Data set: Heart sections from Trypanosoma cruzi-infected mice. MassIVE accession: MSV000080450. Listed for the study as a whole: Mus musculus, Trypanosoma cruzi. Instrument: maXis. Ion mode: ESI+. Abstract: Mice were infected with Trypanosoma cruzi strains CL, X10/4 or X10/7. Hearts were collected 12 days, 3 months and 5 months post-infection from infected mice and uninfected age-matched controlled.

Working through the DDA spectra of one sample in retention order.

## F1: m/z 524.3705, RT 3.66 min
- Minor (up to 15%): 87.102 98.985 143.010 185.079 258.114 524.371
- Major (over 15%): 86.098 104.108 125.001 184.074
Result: Level 3: LPC 18:0 | C26H54NO7P | [M+H]+.
Peak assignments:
  86.098 C5H12N+
  98.985 H4O4P+
  104.108 C5H14NO+
  125.001 C2H6O4P+
  184.074 C5H15NO4P+

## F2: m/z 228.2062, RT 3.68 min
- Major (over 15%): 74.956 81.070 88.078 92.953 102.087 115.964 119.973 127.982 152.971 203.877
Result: Unknown.

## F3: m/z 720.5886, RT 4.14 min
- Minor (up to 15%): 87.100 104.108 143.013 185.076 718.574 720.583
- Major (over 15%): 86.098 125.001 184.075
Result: Level 3: PC O-32:0 | C40H82NO7P | [M+H]+.
Peak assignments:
  86.098 C5H12N+
  125.001 C2H6O4P+
  184.075 C5H15NO4P+

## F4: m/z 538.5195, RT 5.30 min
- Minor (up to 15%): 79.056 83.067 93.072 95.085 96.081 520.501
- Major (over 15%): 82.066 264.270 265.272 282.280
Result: ceramide; Cer 18:1;O2/16:0; C34H67NO3; [M+H]+. Double-bond positions are not determined.
Peak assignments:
  79.056 C6H7+
  82.066 C5H8N+
  93.072 C7H9+
  96.081 C6H10N+
  264.270 C18H34N+
  282.280 C18H36NO+
